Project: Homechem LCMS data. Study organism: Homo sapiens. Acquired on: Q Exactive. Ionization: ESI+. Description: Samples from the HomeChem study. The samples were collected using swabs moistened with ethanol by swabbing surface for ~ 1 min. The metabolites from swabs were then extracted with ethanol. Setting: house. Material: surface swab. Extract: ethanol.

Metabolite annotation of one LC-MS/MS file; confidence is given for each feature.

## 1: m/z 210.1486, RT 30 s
164.1069 = 100 <C10H14NO+ (loss of C2H6O)>
210.1483 = 16 <precursor>
192.1380 = 11 <C12H18NO+ (loss of H2O)>
146.0962 = 5 <C10H12N+ (loss of C2H8O2)>
120.0806 = 3
192.1019 = 3
105.0699 = 2
150.1276 = 2
129.0697 = 2
103.0541 = 2
119.0728 = 2
192.0847 = 2
182.0810 = 2
131.0490 = 1
124.0758 = 1
118.0649 = 1
174.1275 = 1
87.0441 = 1
Interpretation: Tentative composition C12H20NO2+. Another ion of the same compound would help confirm this.

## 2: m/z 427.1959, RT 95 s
265.1435 = 100 <C15H21O4+>
247.1326 = 55 <C15H19O3+>
85.0286 = 54 <C4H5O2+>
135.0801 = 44
203.1064 = 38 <C13H15O2+>
187.1119 = 34 <C13H15O+>
175.0756 = 34 <C11H11O2+>
175.1118 = 30 <C12H15O+>
161.0963 = 29 <C11H13O+>
229.1219 = 28 <C15H17O2+>
211.1119 = 25 <C15H15O+>
105.0698 = 24 <C8H9+>
173.0957 = 23 <C12H13O+>
201.1275 = 22 <C14H17O+>
217.1228 = 20
157.1012 = 20 <C12H13+>
119.0857 = 20 <C9H11+>
121.0648 = 19
145.1012 = 18 <C11H13+>
165.0908 = 18 <C10H13O2+>
147.0803 = 17 <C10H11O+>
159.1167 = 17 <C12H15+>
189.1269 = 16 <C13H17O+>
193.0862 = 16
109.0647 = 16 <C7H9O+>
159.0801 = 14 <C11H11O+>
97.0284 = 13
93.0700 = 12
Interpretation: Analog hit: a known compound | CC1=C2CC(O)(C(C)(C)O)C(OC3OC(CO)C(O)C(O)C3O)CC(C)C2CC1=O | [M+H]+ | delta -4.0313 | -H4. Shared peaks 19, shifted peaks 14. Ion C21H31O9+, neutral C21H30O9. The formula is firmer than the structure.

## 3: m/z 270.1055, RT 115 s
270.1057 = 100 <precursor>
210.0735 = 44 <C8H13NNaO4+ (loss of CH4N2O)>
198.0737 = 7 <C7H13NNaO4+ (loss of C2H4N2O)>
253.0795 = 4 <C9H14N2NaO5+ (loss of NH3)>
252.1270 = 4
210.0936 = 2
252.1581 = 2
138.0270 = 2 <C3H5N3NaO2+>
112.0477 = 1
123.0814 = 1
203.0635 = 1
124.0400 = 1
136.0744 = 1
153.0555 = 1
140.9408 = 1
138.0932 = 1
Interpretation: Likely formula C9H17N3O5 ([M+Na]+, ion C9H17N3NaO5+).

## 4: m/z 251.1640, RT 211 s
175.1117 = 100 <C12H15O+ (loss of C3H8O2)>
251.1635 = 99 <precursor>
99.0440 = 87
233.1537 = 76 <C15H21O2+ (loss of H2O)>
109.0647 = 70 <C7H9O+>
135.0804 = 64
123.0803 = 60
107.0854 = 58 <C8H11+>
133.1012 = 57
105.0699 = 57 <C8H9+>
93.0699 = 54 <C7H9+>
95.0855 = 50 <C7H11+>
85.0649 = 49 <C5H9O+>
173.1325 = 46 <C13H17+ (loss of C2H6O3)>
147.1167 = 46 <C11H15+>
191.1430 = 45 <C13H19O+ (loss of C2H4O2)>
81.0700 = 45 <C6H9+>
145.1011 = 44 <C11H13+>
119.0854 = 43 <C9H11+>
149.0962 = 43 <C10H13O+>
157.1013 = 42 <C12H13+ (loss of C3H10O3)>
215.1432 = 41 <C15H19O+ (loss of 2 H2O)>
125.0961 = 37
131.0855 = 37 <C10H11+>
121.1012 = 35
111.0803 = 35 <C7H11O+>
193.1223 = 35
95.0490 = 33 <C6H7O+>
Interpretation: Level 3: related to the [M+H]+ ion of Rupestonic acid, C=C(C(=O)O)C1CCC(C)C2CC(=O)C(C)=C2C1, with +H2 (+2.0157 Da). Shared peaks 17, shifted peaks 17. Likely C15H22O3, observed as [M+H]+. The scaffold is a hypothesis.

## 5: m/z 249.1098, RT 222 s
249.1099 = 100 <precursor>
145.1011 = 16 <C11H13+>
189.1270 = 14
231.1379 = 13
109.0647 = 13 <C7H9O+>
191.1064 = 13 <C12H15O2+ (loss of H3NaO2)>
163.1117 = 12 <C11H15O+ (loss of CH3NaO3)>
121.0647 = 12 <C8H9O+>
171.1167 = 11
131.0854 = 11 <C10H11+>
121.1011 = 11
119.0854 = 10 <C9H11+>
105.0699 = 10 <C8H9+>
107.0854 = 10 <C8H11+>
133.1010 = 9
147.1166 = 9 <C11H15+>
93.0698 = 9 <C7H9+>
161.0958 = 8 <C11H13O+ (loss of CH5NaO3)>
135.0803 = 8
173.0959 = 8 <C12H13O+ (loss of H5NaO3)>
81.0700 = 7 <C6H9+>
159.0807 = 7 <C11H11O+ (loss of CH7NaO3)>
95.0854 = 7 <C7H11+>
203.1430 = 6
99.0441 = 6 <C5H7O2+>
95.0492 = 6 <C6H7O+>
123.0804 = 6
149.0962 = 6 <C10H13O+>
Interpretation: Likely formula C12H18O4 ([M+Na]+, ion C12H18NaO4+). Another ion of the same compound would help confirm this.

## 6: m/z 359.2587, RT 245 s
125.0960 = 100
107.0854 = 84 <C8H11+>
359.2581 = 78 <precursor>
123.0803 = 70
147.1167 = 69 <C11H15+>
109.1011 = 67 <C8H13+>
119.0854 = 65 <C9H11+>
149.0960 = 62 <C10H13O+>
189.1273 = 61 <C13H17O+>
133.1011 = 59
109.0647 = 55 <C7H9O+>
93.0699 = 55 <C7H9+>
145.1010 = 54 <C11H13+>
81.0700 = 51 <C6H9+>
95.0854 = 50 <C7H11+>
121.1011 = 50
105.0698 = 45 <C8H9+>
159.1165 = 44 <C12H15+>
135.0803 = 41
171.1168 = 38 <C13H15+>
137.0958 = 37 <C9H13O+>
341.2477 = 37 <C23H33O2+ (loss of H2O)>
99.0441 = 34
131.0853 = 33 <C10H11+>
127.1116 = 32 <C8H15O+>
163.1116 = 31 <C11H15O+>
157.1013 = 30 <C12H13+>
85.0648 = 28 <C5H9O+>
Interpretation: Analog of Medrogestone (CC(=O)C1(C)CCC2C3=CC(C)=C4CC(=O)CCC4(C)C3CCC21C); mass difference +18.0106, +H2O. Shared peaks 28, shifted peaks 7. That gives C23H35O3+. The formula is firmer than the structure.

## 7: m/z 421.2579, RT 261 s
421.2599 = 100 <precursor>
115.0753 = 33 <C6H11O2+>
363.2139 = 20
95.0855 = 7 <C7H11+>
403.2480 = 6 <C24H35O5+ (loss of H2O)>
97.0648 = 6 <C6H9O+>
93.0698 = 5 <C7H9+>
114.0913 = 5
107.0855 = 5 <C8H11+>
125.0959 = 5
386.2263 = 4
251.1248 = 4
123.0802 = 4
228.1312 = 4
121.1013 = 4
109.0646 = 3 <C7H9O+>
111.0801 = 3 <C7H11O+>
147.1171 = 3 <C11H15+>
249.1465 = 3
133.1012 = 3
109.1013 = 3 <C8H13+>
119.0854 = 3 <C9H11+>
163.1115 = 3 <C11H15O+>
95.0491 = 3 <C6H7O+>
99.0440 = 3 <C5H7O2+>
135.0804 = 3
81.0699 = 3 <C6H9+>
375.2151 = 3 <C22H31O5+ (loss of C2H6O)>
Interpretation: Ion formula C24H37O6+; adduct and structure open. Another ion of the same compound would help confirm this.

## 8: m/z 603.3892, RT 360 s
603.3884 = 100 <precursor>
125.0961 = 16
121.1012 = 14
107.0854 = 14 <C8H11+>
95.0855 = 13 <C7H11+>
81.0700 = 12 <C6H9+>
133.1011 = 11
149.0959 = 9 <C10H13O+>
109.0648 = 9 <C7H9O+>
97.1012 = 9 <C7H13+>
93.0698 = 9 <C7H9+>
109.1013 = 8 <C8H13+>
163.1120 = 8 <C11H15O+>
461.2865 = 7
145.1012 = 7 <C11H13+>
119.0853 = 7 <C9H11+>
147.1169 = 7 <C11H15+>
123.0800 = 7
105.0698 = 7 <C8H9+>
85.0650 = 6 <C5H9O+>
393.2242 = 6
79.0544 = 6 <C6H7+>
131.0858 = 6 <C10H11+>
95.0492 = 6 <C6H7O+>
228.1314 = 5
135.1166 = 5 <C10H15+>
99.0805 = 5 <C6H11O+>
97.0646 = 5 <C6H9O+>
Interpretation: Ion formula C35H55O8+; adduct and structure open.

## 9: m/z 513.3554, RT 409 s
513.3586 = 100 <precursor>
121.1010 = 21
109.1013 = 19 <C8H13+>
107.0855 = 18 <C8H11+>
191.1794 = 17 <C14H23+>
135.1168 = 15 <C10H15+>
119.0854 = 15 <C9H11+>
95.0856 = 14 <C7H11+>
81.0701 = 14 <C6H9+>
147.1167 = 13 <C11H15+>
203.1434 = 13 <C14H19O+>
159.1166 = 13 <C12H15+>
133.1012 = 11
397.2712 = 11
105.0698 = 11 <C8H9+>
161.1326 = 11 <C12H17+>
185.1322 = 10 <C14H17+>
93.0698 = 10 <C7H9+>
189.1270 = 9 <C13H17O+>
145.1014 = 9 <C11H13+>
453.3365 = 9 <C30H45O3+ (loss of C2H4O2)>
187.1481 = 8 <C14H19+>
125.0958 = 8
177.1275 = 8 <C12H17O+>
189.1638 = 8 <C14H21+>
171.1167 = 8 <C13H15+>
173.1323 = 7 <C13H17+>
123.1167 = 7 <C9H15+>
Interpretation: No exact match. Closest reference: 3-O-acetyl-11-hydroxy-beta-boswellic acid, CC(=O)OC1CCC2(C)C(CCC3(C)C2C(O)C=C2C4C(C)C(C)CCC4(C)CCC23C)C1(C)C(=O)O ([M+H-H2O]+ 497.3625), shifted by +15.9949 (+O). (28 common, 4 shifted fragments) That gives C32H49O5+. The scaffold is a hypothesis.

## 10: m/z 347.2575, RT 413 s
347.2564 = 100 <precursor>
85.0648 = 79 <C5H9O+>
147.1167 = 74 <C11H15+>
107.0856 = 62 <C8H11+>
93.0698 = 60 <C7H9+>
95.0856 = 53 <C7H11+>
81.0700 = 52 <C6H9+>
121.1010 = 45
109.1013 = 42 <C8H13+>
105.0699 = 39 <C8H9+>
89.0597 = 38
133.1007 = 35
175.1113 = 32 <C12H15O+>
119.0855 = 31 <C9H11+>
329.2479 = 30 <C22H33O2+ (loss of H2O)>
149.0963 = 30 <C10H13O+>
149.1326 = 29 <C11H17+>
125.0963 = 27
109.0652 = 27 <C7H9O+>
193.1226 = 26 <C12H17O2+>
111.0803 = 25 <C7H11O+>
123.1168 = 23 <C9H15+>
85.1012 = 23 <C6H13+>
135.1167 = 23 <C10H15+>
151.0964 = 21
159.1167 = 21 <C12H15+>
145.1012 = 18 <C11H13+>
151.1113 = 17 <C10H15O+>
Interpretation: Ion formula C22H35O3+; adduct and structure open.
